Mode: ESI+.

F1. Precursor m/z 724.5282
361.273/100.00
724.527/98.68 "C41H75NO7P+ precursor"
364.259/33.40
583.503/29.27 "C39H67O3+"
362.277/20.89
81.068/13.02 "C6H9+"
484.277/11.71 "C25H43NO6P+"
184.072/11.54 "C5H15NO4P+"
279.269/11.36
107.085/10.40 "C8H11+"
131.084/9.97 "C10H11+"
365.268/9.35 "C22H37O4+"
119.085/7.43 "C9H11+"
203.178/7.26 "C15H23+"
121.097/6.90
584.506/6.64
523.472/6.47
135.114/6.12
146.978/6.03
261.259/6.03
267.299/5.86
269.224/5.68 "C20H29+"
Best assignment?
Ion formula C41H75NO7P+; adduct and structure open. Likely class: Glycerophospholipids. (p = 0.99). Retention 11.7 min.

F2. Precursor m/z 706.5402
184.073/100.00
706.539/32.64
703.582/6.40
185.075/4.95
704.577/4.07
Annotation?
[M+H]+ of PC 30:0, C38H76NO8P (rule-based lipid annotation). Retention 11.7 min.

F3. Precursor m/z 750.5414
750.538/100.00 "C43H77NO7P+ precursor"
361.272/64.36 "C23H37O3+"
184.072/58.45 "C5H15NO4P+"
387.287/56.69 "C25H39O3+"
146.981/27.83
390.279/26.22
362.277/23.71
388.296/23.56
609.524/22.09 "C41H69O3+"
364.257/19.29 "C18H39NO4P+"
611.535/17.09 "C41H71O3+"
747.593/16.93
549.491/15.47
747.516/14.72
186.078/14.28
571.470/12.52 "C37H63O4+"
131.083/12.37 "C10H11+"
610.537/11.63
695.457/11.05
135.116/10.60 "C10H15+"
203.177/10.60 "C15H23+"
121.100/10.46 "C9H13+"
Annotation?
Ion formula C43H77NO7P+; adduct and structure open. Likely class: Glycerophospholipids. (p = 0.93). Retention 11.9 min.

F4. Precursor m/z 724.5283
724.527/100.00 "C41H75NO7P+ precursor"
361.270/65.77 "C23H37O3+"
364.260/34.35
583.509/29.00
362.274/21.69
266.282/14.06 "C18H36N+"
279.267/13.35 "C19H35O+"
484.287/10.94
365.265/10.50
203.178/9.29 "C15H23+"
584.517/7.82
184.070/7.12
267.291/6.93
175.146/6.62 "C13H19+"
269.229/6.17
81.067/5.98
117.069/5.66 "C9H9+"
121.101/4.77 "C9H13+"
485.279/4.71
119.083/4.64
669.443/4.39
585.519/4.07 "C39H69O3+"
Which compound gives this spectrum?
Ion formula C41H75NO7P+; adduct and structure open. Likely class: Glycerophospholipids. (p = 0.99). Retention 11.7 min.

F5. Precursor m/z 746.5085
184.071/100.00 "C5H15NO4P+"
746.510/77.29 "C43H73NO7P+ precursor"
703.461/30.00 "C41H68O7P+"
602.525/29.49 "C42H68NO+"
744.580/28.69
601.524/15.54
704.468/14.48
743.551/13.94
124.999/11.69 "C2H6O4P+"
603.544/11.16
164.008/10.89
605.495/8.23
742.565/6.64
385.269/6.51
111.079/5.18 "C7H11O+"
387.294/5.18
577.505/4.78
604.526/4.65 "C38H70NO4+"
199.962/4.52
267.025/4.52
362.166/4.12
463.233/4.12
What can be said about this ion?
Ion formula probably C43H73NO7P+. Likely class: Glycerophospholipids. (p = 0.75). Retention 11.8 min.

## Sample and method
Organism: Mus musculus
Acquired on: maXis
Study: CalTech murine model autism study
